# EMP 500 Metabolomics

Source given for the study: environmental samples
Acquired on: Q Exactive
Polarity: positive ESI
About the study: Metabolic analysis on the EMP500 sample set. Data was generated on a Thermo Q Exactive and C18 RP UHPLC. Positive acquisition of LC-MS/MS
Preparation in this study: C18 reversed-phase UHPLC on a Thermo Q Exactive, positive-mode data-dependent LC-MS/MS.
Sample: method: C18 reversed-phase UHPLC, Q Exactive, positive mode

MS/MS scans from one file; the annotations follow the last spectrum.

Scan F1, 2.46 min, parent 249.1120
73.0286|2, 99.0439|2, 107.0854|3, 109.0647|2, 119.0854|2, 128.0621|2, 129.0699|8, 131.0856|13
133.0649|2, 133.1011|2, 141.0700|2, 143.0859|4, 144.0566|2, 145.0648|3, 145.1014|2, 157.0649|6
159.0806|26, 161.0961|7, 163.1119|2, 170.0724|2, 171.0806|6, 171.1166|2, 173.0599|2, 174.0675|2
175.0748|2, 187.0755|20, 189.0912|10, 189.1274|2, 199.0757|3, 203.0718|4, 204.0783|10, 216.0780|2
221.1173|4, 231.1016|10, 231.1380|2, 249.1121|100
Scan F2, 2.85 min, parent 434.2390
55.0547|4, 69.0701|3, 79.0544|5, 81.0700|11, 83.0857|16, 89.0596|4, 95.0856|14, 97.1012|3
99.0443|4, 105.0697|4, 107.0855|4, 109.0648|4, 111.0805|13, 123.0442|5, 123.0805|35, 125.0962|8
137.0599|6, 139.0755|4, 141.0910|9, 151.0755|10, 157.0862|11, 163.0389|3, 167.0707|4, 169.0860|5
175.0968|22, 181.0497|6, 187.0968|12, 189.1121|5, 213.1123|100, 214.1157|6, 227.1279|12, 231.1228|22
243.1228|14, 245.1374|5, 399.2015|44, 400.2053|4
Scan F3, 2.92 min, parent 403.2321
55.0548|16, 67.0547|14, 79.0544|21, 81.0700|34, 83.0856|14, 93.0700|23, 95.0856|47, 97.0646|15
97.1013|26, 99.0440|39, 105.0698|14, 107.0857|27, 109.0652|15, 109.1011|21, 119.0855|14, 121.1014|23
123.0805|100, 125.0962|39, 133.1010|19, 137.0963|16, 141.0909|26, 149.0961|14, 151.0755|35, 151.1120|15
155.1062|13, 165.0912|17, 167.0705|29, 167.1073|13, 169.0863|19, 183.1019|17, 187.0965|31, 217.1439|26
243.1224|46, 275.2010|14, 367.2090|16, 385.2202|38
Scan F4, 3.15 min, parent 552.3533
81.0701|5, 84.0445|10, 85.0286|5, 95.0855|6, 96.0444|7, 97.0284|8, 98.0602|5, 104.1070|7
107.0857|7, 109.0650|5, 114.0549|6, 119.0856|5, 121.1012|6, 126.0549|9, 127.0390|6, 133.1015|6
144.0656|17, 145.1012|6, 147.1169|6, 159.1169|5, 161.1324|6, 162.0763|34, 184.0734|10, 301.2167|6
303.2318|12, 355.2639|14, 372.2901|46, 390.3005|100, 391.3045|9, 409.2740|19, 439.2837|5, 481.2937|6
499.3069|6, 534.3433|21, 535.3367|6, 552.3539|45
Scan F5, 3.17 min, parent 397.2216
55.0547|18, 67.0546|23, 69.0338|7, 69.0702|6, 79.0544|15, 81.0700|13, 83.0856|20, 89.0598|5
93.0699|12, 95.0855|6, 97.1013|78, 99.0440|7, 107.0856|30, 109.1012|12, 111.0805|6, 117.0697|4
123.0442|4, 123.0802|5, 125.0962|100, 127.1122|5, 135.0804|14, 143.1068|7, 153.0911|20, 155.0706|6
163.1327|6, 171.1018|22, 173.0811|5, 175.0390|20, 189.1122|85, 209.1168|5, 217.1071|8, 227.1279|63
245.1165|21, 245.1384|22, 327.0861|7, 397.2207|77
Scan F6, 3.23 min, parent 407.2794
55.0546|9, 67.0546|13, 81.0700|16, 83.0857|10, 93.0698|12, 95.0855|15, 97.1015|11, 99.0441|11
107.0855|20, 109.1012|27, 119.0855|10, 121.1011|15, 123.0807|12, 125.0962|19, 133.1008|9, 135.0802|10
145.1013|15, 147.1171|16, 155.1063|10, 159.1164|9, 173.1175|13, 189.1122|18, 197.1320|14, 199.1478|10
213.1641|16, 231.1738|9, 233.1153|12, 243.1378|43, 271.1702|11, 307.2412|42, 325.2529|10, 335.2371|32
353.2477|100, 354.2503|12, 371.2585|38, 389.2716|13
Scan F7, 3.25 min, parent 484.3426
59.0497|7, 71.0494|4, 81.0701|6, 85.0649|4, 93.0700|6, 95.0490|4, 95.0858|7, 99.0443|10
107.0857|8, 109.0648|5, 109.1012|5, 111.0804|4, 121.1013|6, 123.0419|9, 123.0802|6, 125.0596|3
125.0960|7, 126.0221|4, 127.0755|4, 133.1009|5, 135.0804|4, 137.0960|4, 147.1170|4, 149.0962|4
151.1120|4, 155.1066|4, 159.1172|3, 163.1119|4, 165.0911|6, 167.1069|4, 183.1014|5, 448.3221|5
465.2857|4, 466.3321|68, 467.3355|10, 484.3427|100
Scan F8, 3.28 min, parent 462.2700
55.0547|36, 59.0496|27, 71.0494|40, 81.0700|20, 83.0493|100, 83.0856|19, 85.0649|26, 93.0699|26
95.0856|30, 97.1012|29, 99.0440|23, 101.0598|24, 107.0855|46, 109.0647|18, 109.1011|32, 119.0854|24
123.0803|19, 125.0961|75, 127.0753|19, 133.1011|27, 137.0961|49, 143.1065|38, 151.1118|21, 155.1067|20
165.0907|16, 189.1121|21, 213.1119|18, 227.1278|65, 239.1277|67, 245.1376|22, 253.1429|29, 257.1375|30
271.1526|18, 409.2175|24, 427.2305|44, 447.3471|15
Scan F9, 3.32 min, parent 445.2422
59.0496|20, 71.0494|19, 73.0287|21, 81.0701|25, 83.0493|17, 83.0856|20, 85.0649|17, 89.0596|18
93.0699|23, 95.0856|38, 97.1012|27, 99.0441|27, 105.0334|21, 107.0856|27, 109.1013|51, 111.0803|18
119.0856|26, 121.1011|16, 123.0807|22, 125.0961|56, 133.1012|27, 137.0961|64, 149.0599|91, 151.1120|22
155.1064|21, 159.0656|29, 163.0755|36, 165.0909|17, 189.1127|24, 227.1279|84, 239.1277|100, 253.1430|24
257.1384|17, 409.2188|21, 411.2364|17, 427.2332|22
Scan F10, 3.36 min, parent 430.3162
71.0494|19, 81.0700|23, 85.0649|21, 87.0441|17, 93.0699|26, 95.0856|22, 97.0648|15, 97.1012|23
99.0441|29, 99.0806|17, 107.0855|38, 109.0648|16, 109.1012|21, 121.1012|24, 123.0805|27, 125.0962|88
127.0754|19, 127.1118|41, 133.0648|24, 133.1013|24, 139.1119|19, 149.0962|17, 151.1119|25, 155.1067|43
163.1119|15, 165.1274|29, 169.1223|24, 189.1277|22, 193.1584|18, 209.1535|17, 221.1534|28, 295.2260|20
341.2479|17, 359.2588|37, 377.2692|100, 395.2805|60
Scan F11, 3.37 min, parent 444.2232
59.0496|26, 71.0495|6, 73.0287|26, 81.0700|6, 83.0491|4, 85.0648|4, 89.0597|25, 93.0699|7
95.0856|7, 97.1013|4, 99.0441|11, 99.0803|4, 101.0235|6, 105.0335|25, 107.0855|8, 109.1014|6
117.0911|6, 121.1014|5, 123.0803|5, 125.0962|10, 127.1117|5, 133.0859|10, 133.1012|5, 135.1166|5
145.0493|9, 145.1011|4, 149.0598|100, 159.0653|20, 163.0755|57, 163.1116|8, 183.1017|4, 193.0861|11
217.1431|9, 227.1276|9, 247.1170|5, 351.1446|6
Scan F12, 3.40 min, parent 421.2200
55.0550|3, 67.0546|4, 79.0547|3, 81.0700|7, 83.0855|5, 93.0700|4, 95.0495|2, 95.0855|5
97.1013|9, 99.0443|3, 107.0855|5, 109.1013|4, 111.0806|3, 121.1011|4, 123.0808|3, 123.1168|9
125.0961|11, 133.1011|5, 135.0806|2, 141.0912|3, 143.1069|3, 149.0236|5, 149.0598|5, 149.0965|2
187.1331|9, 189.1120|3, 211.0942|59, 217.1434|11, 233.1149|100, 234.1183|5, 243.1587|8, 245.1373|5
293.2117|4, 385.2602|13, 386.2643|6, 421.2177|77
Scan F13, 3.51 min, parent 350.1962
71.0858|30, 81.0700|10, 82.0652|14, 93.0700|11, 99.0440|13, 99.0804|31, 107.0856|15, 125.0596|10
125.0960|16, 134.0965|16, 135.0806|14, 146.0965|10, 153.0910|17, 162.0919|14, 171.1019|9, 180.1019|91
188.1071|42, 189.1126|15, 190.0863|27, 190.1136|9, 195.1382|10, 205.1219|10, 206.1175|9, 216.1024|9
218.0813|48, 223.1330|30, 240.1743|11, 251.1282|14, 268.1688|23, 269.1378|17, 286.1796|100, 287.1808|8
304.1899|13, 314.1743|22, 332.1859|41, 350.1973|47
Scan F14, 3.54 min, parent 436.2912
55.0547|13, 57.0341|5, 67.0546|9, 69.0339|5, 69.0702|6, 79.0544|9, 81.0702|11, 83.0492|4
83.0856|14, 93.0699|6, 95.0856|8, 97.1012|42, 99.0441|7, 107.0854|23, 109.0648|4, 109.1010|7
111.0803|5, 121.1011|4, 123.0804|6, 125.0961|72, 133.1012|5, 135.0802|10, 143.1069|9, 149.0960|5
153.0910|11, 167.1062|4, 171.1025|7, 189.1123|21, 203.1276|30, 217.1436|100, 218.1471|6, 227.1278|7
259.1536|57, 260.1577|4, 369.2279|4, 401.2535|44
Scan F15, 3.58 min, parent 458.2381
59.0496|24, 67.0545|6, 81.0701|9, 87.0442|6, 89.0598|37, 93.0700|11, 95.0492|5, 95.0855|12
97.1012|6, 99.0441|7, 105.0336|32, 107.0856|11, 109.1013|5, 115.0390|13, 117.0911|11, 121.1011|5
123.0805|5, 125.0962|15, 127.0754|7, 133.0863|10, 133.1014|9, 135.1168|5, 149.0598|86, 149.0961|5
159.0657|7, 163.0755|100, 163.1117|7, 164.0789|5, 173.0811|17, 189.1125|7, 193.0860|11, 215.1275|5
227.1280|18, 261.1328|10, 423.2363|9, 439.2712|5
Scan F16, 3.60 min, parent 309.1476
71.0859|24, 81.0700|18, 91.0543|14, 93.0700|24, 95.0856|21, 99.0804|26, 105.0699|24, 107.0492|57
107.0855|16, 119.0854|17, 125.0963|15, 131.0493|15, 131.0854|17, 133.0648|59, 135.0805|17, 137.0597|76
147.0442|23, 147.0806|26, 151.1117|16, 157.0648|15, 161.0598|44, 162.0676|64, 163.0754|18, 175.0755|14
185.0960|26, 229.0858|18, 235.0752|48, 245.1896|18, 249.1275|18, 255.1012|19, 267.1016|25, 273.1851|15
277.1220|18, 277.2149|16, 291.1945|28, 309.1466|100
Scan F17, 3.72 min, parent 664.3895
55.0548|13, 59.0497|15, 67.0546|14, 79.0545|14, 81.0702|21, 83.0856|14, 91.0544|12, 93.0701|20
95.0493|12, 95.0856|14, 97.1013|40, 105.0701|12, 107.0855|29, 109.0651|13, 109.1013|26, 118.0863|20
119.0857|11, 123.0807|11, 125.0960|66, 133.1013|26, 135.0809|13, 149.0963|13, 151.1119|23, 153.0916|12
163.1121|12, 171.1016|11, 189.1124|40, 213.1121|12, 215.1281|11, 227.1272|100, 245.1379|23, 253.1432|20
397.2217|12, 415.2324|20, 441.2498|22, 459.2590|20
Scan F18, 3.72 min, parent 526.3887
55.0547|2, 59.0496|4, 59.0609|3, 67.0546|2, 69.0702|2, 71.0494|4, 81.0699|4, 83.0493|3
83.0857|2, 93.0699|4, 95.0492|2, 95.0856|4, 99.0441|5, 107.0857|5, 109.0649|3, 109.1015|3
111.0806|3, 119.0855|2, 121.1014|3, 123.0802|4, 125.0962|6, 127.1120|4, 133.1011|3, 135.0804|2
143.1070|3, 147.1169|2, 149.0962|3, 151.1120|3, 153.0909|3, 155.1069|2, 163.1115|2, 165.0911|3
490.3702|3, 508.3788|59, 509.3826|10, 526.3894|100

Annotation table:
F1 (249.1120): Level 3: related to the [M+H-H2O]+ ion of 1-[3-hydroxy-2-(2-hydroxypropan-2-yl)-2,3-dihydro-1-benzofuran-5-yl]ethanone, CC(=O)c1ccc2c(c1)C(O)C(C(C)(C)O)O2, with +CH2O (+30.0106 Da). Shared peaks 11, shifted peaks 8. Ion formula C14H17O4+. The scaffold is a hypothesis.
Assigned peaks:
249.1121 C14H17O4+ precursor
231.1016 C14H15O3+
204.0783 C12H12O3+•
199.0757 C13H11O2+
189.0912 C12H13O2+
187.0755 C12H11O2+
175.0748 C11H11O2+
171.0806 C12H11O+
163.1119 C11H15O+
161.0961 C11H13O+
159.0806 C11H11O+
157.0649 C11H9O+
145.1014 C11H13+
145.0648 C10H9O+
141.0700 C11H9+
133.1011 C10H13+
131.0856 C10H11+
129.0699 C10H9+
119.0854 C9H11+
73.0286 C3H5O2+
F2 (434.2390): Ion C20H36NO9+, likely [M+NH4]+ of C20H32O9; structure open.
Assigned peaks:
399.2015 C20H31O8+
245.1374 C12H21O5+
243.1228 C12H19O5+
231.1228 C11H19O5+
227.1279 C12H19O4+
213.1123 C11H17O4+
189.1121 C9H17O4+
187.0968 C9H15O4+
181.0497 C9H9O4+
175.0968 C8H15O4+
169.0860 C9H13O3+
167.0707 C9H11O3+
157.0862 C8H13O3+
151.0755 C9H11O2+
141.0910 C8H13O2+
139.0755 C8H11O2+
137.0599 C8H9O2+
125.0962 C8H13O+
123.0805 C8H11O+
123.0442 C7H7O2+
111.0805 C7H11O+
109.0648 C7H9O+
105.0697 C8H9+
99.0443 C5H7O2+
95.0856 C7H11+
83.0857 C6H11+
81.0700 C6H9+
79.0544 C6H7+
F3 (403.2321): Ion C20H35O8+; neutral C20H34O8, RDBE 4; structure open.
Assigned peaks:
385.2202 C20H33O7+
275.2010 C18H27O2+
243.1224 C12H19O5+
217.1439 C11H21O4+
187.0965 C9H15O4+
183.1019 C10H15O3+
169.0863 C9H13O3+
167.1073 C10H15O2+
167.0705 C9H11O3+
165.0912 C10H13O2+
155.1062 C9H15O2+
151.1120 C10H15O+
151.0755 C9H11O2+
149.0961 C10H13O+
141.0909 C8H13O2+
137.0963 C9H13O+
133.1010 C10H13+
125.0962 C8H13O+
123.0805 C8H11O+
121.1014 C9H13+
119.0855 C9H11+
109.1011 C8H13+
109.0652 C7H9O+
107.0857 C8H11+
105.0698 C8H9+
99.0440 C5H7O2+
97.1013 C7H13+
97.0646 C6H9O+
95.0856 C7H11+
93.0700 C7H9+
83.0856 C6H11+
81.0700 C6H9+
79.0544 C6H7+
67.0547 C5H7+
55.0548 C4H7+
F4 (552.3533): Ion formula C30H50NO8+; adduct and structure open.
Assigned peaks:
552.3539 C30H50NO8+ precursor
534.3433 C30H48NO7+
499.3069 C30H43O6+
481.2937 C30H41O5+
439.2837 C28H39O4+
409.2740 C27H37O3+
390.3005 C24H40NO3+
372.2901 C24H38NO2+
355.2639 C24H35O2+
303.2318 C20H31O2+
301.2167 C20H29O2+
162.0763 C6H12NO4+
161.1324 C12H17+
159.1169 C12H15+
147.1169 C11H15+
145.1012 C11H13+
144.0656 C6H10NO3+
133.1015 C10H13+
127.0390 C6H7O3+
126.0549 C6H8NO2+
121.1012 C9H13+
119.0856 C9H11+
114.0549 C5H8NO2+
109.0650 C7H9O+
107.0857 C8H11+
104.1070 C5H14NO+
98.0602 C5H8NO+
97.0284 C5H5O2+
96.0444 C5H6NO+
95.0855 C7H11+
85.0286 C4H5O2+
84.0445 C4H6NO+
81.0701 C6H9+
F5 (397.2216): Tentative composition C21H33O7+. Another ion of the same compound would help confirm this.
Assigned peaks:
397.2207 C21H33O7+ precursor
245.1384 C12H21O5+
227.1279 C12H19O4+
217.1071 C10H17O5+
209.1168 C12H17O3+
189.1122 C9H17O4+
175.0390 C10H7O3+
173.0811 C8H13O4+
171.1018 C9H15O3+
163.1327 C8H19O3+
155.0706 C8H11O3+
153.0911 C9H13O2+
143.1068 C8H15O2+
135.0804 C9H11O+
127.1122 C8H15O+
125.0962 C8H13O+
123.0802 C8H11O+
123.0442 C7H7O2+
117.0697 C9H9+
111.0805 C7H11O+
109.1012 C8H13+
107.0856 C8H11+
99.0440 C5H7O2+
97.1013 C7H13+
95.0855 C7H11+
93.0699 C7H9+
89.0598 C4H9O2+
83.0856 C6H11+
81.0700 C6H9+
79.0544 C6H7+
69.0702 C5H9+
69.0338 C4H5O+
67.0546 C5H7+
55.0547 C4H7+
F6 (407.2794): Level 3: C24H38O5 | [M+H]+ | 3-alpha-7-beta-12-keto or isomer | OC1CC2CC(O)CCC2(C)C2CC(=O)C3(C)C(C(C)CCC(=O)O)CCC3C12. Class: Lipids and lipid-like molecules / Steroids and steroid derivatives.
Assigned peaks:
371.2585 C24H35O3+
353.2477 C24H33O2+
335.2371 C24H31O+
325.2529 C23H33O+
307.2412 C23H31+
231.1738 C16H23O+
213.1641 C16H21+
199.1478 C15H19+
197.1320 C15H17+
159.1164 C12H15+
147.1171 C11H15+
145.1013 C11H13+
133.1008 C10H13+
123.0807 C8H11O+
121.1011 C9H13+
119.0855 C9H11+
109.1012 C8H13+
107.0855 C8H11+
95.0855 C7H11+
93.0698 C7H9+
81.0700 C6H9+
F7 (484.3426): Tentative composition C30H46NO4+.
Assigned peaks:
484.3427 C30H46NO4+ precursor
466.3321 C30H44NO3+
448.3221 C30H42NO2+
183.1014 C10H15O3+
167.1069 C10H15O2+
165.0911 C10H13O2+
163.1119 C11H15O+
159.1172 C12H15+
155.1066 C9H15O2+
151.1120 C10H15O+
149.0962 C10H13O+
147.1170 C11H15+
137.0960 C9H13O+
135.0804 C9H11O+
133.1009 C10H13+
127.0755 C7H11O2+
125.0960 C8H13O+
125.0596 C7H9O2+
123.0802 C8H11O+
121.1013 C9H13+
111.0804 C7H11O+
109.1012 C8H13+
109.0648 C7H9O+
107.0857 C8H11+
99.0443 C5H7O2+
95.0858 C7H11+
95.0490 C6H7O+
93.0700 C7H9+
85.0649 C5H9O+
81.0701 C6H9+
71.0494 C4H7O+
59.0497 C3H7O+
F8 (462.2700): Ion C22H40NO9+, likely [M+NH4]+ of C22H36O9; structure open.
Assigned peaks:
427.2305 C22H35O8+
271.1526 C14H23O5+
257.1375 C13H21O5+
253.1429 C14H21O4+
245.1376 C12H21O5+
239.1277 C13H19O4+
227.1278 C12H19O4+
213.1119 C11H17O4+
189.1121 C9H17O4+
165.0907 C10H13O2+
155.1067 C9H15O2+
151.1118 C10H15O+
143.1065 C8H15O2+
137.0961 C9H13O+
133.1011 C10H13+
127.0753 C7H11O2+
125.0961 C8H13O+
123.0803 C8H11O+
119.0854 C9H11+
109.1011 C8H13+
109.0647 C7H9O+
107.0855 C8H11+
101.0598 C5H9O2+
99.0440 C5H7O2+
97.1012 C7H13+
95.0856 C7H11+
93.0699 C7H9+
85.0649 C5H9O+
83.0856 C6H11+
83.0493 C5H7O+
81.0700 C6H9+
71.0494 C4H7O+
59.0496 C3H7O+
55.0547 C4H7+
F9 (445.2422): Ion formula C22H37O9+; adduct and structure open.
Assigned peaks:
427.2332 C22H35O8+
257.1384 C13H21O5+
253.1430 C14H21O4+
239.1277 C13H19O4+
227.1279 C12H19O4+
189.1127 C9H17O4+
165.0909 C10H13O2+
163.0755 C10H11O2+
159.0656 C7H11O4+
155.1064 C9H15O2+
151.1120 C10H15O+
149.0599 C9H9O2+
137.0961 C9H13O+
133.1012 C10H13+
125.0961 C8H13O+
123.0807 C8H11O+
121.1011 C9H13+
119.0856 C9H11+
111.0803 C7H11O+
109.1013 C8H13+
107.0856 C8H11+
105.0334 C7H5O+
99.0441 C5H7O2+
97.1012 C7H13+
95.0856 C7H11+
93.0699 C7H9+
89.0596 C4H9O2+
85.0649 C5H9O+
83.0856 C6H11+
83.0493 C5H7O+
81.0701 C6H9+
73.0287 C3H5O2+
71.0494 C4H7O+
59.0496 C3H7O+
F10 (430.3162): Ion C23H44NO6+, likely [M+NH4]+ of C23H40O6; structure open.
Assigned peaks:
395.2805 C23H39O5+
377.2692 C23H37O4+
359.2588 C23H35O3+
341.2479 C23H33O2+
295.2260 C18H31O3+
221.1534 C14H21O2+
209.1535 C13H21O2+
193.1584 C13H21O+
189.1277 C13H17O+
169.1223 C10H17O2+
165.1274 C11H17O+
163.1119 C11H15O+
155.1067 C9H15O2+
151.1119 C10H15O+
149.0962 C10H13O+
139.1119 C9H15O+
133.1013 C10H13+
133.0648 C9H9O+
127.1118 C8H15O+
127.0754 C7H11O2+
125.0962 C8H13O+
123.0805 C8H11O+
121.1012 C9H13+
109.1012 C8H13+
109.0648 C7H9O+
107.0855 C8H11+
99.0806 C6H11O+
99.0441 C5H7O2+
97.1012 C7H13+
97.0648 C6H9O+
95.0856 C7H11+
93.0699 C7H9+
87.0441 C4H7O2+
85.0649 C5H9O+
81.0700 C6H9+
71.0494 C4H7O+
F11 (444.2232): Ion C21H34NO9+, likely [M+NH4]+ of C21H30O9; structure open. Likely class: Benzene and substituted derivatives.
Assigned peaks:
351.1446 C18H23O7+
247.1170 C11H19O6+
227.1276 C12H19O4+
217.1431 C11H21O4+
193.0861 C11H13O3+
183.1017 C10H15O3+
163.1116 C11H15O+
163.0755 C10H11O2+
159.0653 C7H11O4+
149.0598 C9H9O2+
145.1011 C11H13+
145.0493 C6H9O4+
135.1166 C10H15+
133.1012 C10H13+
133.0859 C6H13O3+
127.1117 C8H15O+
125.0962 C8H13O+
123.0803 C8H11O+
121.1014 C9H13+
117.0911 C6H13O2+
109.1014 C8H13+
107.0855 C8H11+
105.0335 C7H5O+
101.0235 C4H5O3+
99.0803 C6H11O+
99.0441 C5H7O2+
97.1013 C7H13+
95.0856 C7H11+
93.0699 C7H9+
89.0597 C4H9O2+
85.0648 C5H9O+
83.0491 C5H7O+
81.0700 C6H9+
73.0287 C3H5O2+
71.0495 C4H7O+
59.0496 C3H7O+
F12 (421.2200): Ion C21H34NaO7+, likely [M+Na]+ of C21H34O7; structure open.
Assigned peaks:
421.2177 C21H34NaO7+ precursor
245.1373 C12H21O5+
243.1587 C13H23O4+
233.1149 C12H18NaO3+
217.1434 C11H21O4+
211.0942 C9H16NaO4+
187.1331 C10H19O3+
149.0598 C9H9O2+
149.0236 C8H5O3+
133.1011 C10H13+
125.0961 C8H13O+
123.1168 C9H15+
107.0855 C8H11+
97.1013 C7H13+
95.0855 C7H11+
83.0855 C6H11+
81.0700 C6H9+
F13 (350.1962): Ion C19H28NO5+, likely [M+H]+ of C19H27NO5; structure open.
Assigned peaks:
350.1973 C19H28NO5+ precursor
332.1859 C19H26NO4+
314.1743 C19H24NO3+
304.1899 C18H26NO3+
286.1796 C18H24NO2+
269.1378 C14H21O5+
268.1688 C18H22NO+
251.1282 C14H19O4+
240.1743 C17H22N+
223.1330 C13H19O3+
218.0813 C12H12NO3+
216.1024 C13H14NO2+
206.1175 C12H16NO2+
205.1219 C13H17O2+
195.1382 C12H19O2+
190.0863 C11H12NO2+
188.1071 C12H14NO+
180.1019 C10H14NO2+
171.1019 C9H15O3+
162.0919 C10H12NO+
153.0910 C9H13O2+
146.0965 C10H12N+
135.0806 C9H11O+
134.0965 C9H12N+
125.0960 C8H13O+
125.0596 C7H9O2+
107.0856 C8H11+
99.0804 C6H11O+
99.0440 C5H7O2+
93.0700 C7H9+
82.0652 C5H8N+
81.0700 C6H9+
71.0858 C5H11+
F14 (436.2912): Ion C21H42NO8+, likely [M+NH4]+ of C21H38O8; structure open.
Assigned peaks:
401.2535 C21H37O7+
369.2279 C20H33O6+
259.1536 C13H23O5+
227.1278 C12H19O4+
217.1436 C11H21O4+
203.1276 C10H19O4+
189.1123 C9H17O4+
171.1025 C9H15O3+
153.0910 C9H13O2+
149.0960 C10H13O+
143.1069 C8H15O2+
135.0802 C9H11O+
133.1012 C10H13+
125.0961 C8H13O+
123.0804 C8H11O+
121.1011 C9H13+
111.0803 C7H11O+
109.1010 C8H13+
107.0854 C8H11+
99.0441 C5H7O2+
97.1012 C7H13+
95.0856 C7H11+
93.0699 C7H9+
83.0856 C6H11+
83.0492 C5H7O+
81.0702 C6H9+
79.0544 C6H7+
69.0702 C5H9+
69.0339 C4H5O+
67.0546 C5H7+
57.0341 C3H5O+
55.0547 C4H7+
F15 (458.2381): Ion C22H36NO9+, likely [M+NH4]+ of C22H32O9; structure open. Likely class: Benzene and substituted derivatives.
Assigned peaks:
261.1328 C12H21O6+
227.1280 C12H19O4+
215.1275 C11H19O4+
193.0860 C11H13O3+
189.1125 C9H17O4+
173.0811 C8H13O4+
163.1117 C11H15O+
163.0755 C10H11O2+
159.0657 C7H11O4+
149.0961 C10H13O+
149.0598 C9H9O2+
135.1168 C10H15+
133.1014 C10H13+
133.0863 C6H13O3+
127.0754 C7H11O2+
125.0962 C8H13O+
123.0805 C8H11O+
121.1011 C9H13+
117.0911 C6H13O2+
115.0390 C5H7O3+
109.1013 C8H13+
107.0856 C8H11+
105.0336 C7H5O+
99.0441 C5H7O2+
97.1012 C7H13+
95.0855 C7H11+
95.0492 C6H7O+
93.0700 C7H9+
89.0598 C4H9O2+
87.0442 C4H7O2+
81.0701 C6H9+
67.0545 C5H7+
59.0496 C3H7O+
F16 (309.1476): Ion formula C20H21O3+; adduct and structure open.
Assigned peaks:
309.1466 C20H21O3+ precursor
277.1220 C19H17O2+
267.1016 C17H15O3+
255.1012 C16H15O3+
249.1275 C18H17O+
235.0752 C16H11O2+
229.0858 C14H13O3+
185.0960 C13H13O+
175.0755 C11H11O2+
163.0754 C10H11O2+
162.0676 C10H10O2+•
161.0598 C10H9O2+
157.0648 C11H9O+
151.1117 C10H15O+
147.0806 C10H11O+
147.0442 C9H7O2+
137.0597 C8H9O2+
135.0805 C9H11O+
133.0648 C9H9O+
131.0854 C10H11+
131.0493 C9H7O+
125.0963 C8H13O+
119.0854 C9H11+
107.0855 C8H11+
107.0492 C7H7O+
105.0699 C8H9+
99.0804 C6H11O+
95.0856 C7H11+
93.0700 C7H9+
91.0543 C7H7+
81.0700 C6H9+
71.0859 C5H11+
F17 (664.3895): Ion formula C32H58NO13+; adduct and structure open.
Assigned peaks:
459.2590 C23H39O9+
441.2498 C23H37O8+
415.2324 C21H35O8+
397.2217 C21H33O7+
253.1432 C14H21O4+
245.1379 C12H21O5+
227.1272 C12H19O4+
215.1281 C11H19O4+
213.1121 C11H17O4+
189.1124 C9H17O4+
171.1016 C9H15O3+
163.1121 C11H15O+
153.0916 C9H13O2+
151.1119 C10H15O+
149.0963 C10H13O+
135.0809 C9H11O+
133.1013 C10H13+
125.0960 C8H13O+
123.0807 C8H11O+
119.0857 C9H11+
109.1013 C8H13+
109.0651 C7H9O+
107.0855 C8H11+
105.0701 C8H9+
97.1013 C7H13+
95.0856 C7H11+
95.0493 C6H7O+
93.0701 C7H9+
91.0544 C7H7+
83.0856 C6H11+
81.0702 C6H9+
79.0545 C6H7+
67.0546 C5H7+
59.0497 C3H7O+
55.0548 C4H7+
F18 (526.3887): Level 4: C33H52NO4+.
Assigned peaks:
526.3894 C33H52NO4+ precursor
508.3788 C33H50NO3+
490.3702 C33H48NO2+
165.0911 C10H13O2+
163.1115 C11H15O+
155.1069 C9H15O2+
153.0909 C9H13O2+
151.1120 C10H15O+
149.0962 C10H13O+
143.1070 C8H15O2+
133.1011 C10H13+
127.1120 C8H15O+
125.0962 C8H13O+
123.0802 C8H11O+
121.1014 C9H13+
111.0806 C7H11O+
109.1015 C8H13+
109.0649 C7H9O+
107.0857 C8H11+
99.0441 C5H7O2+
95.0856 C7H11+
95.0492 C6H7O+
93.0699 C7H9+
83.0493 C5H7O+
81.0699 C6H9+
71.0494 C4H7O+
69.0702 C5H9+
67.0546 C5H7+
59.0496 C3H7O+
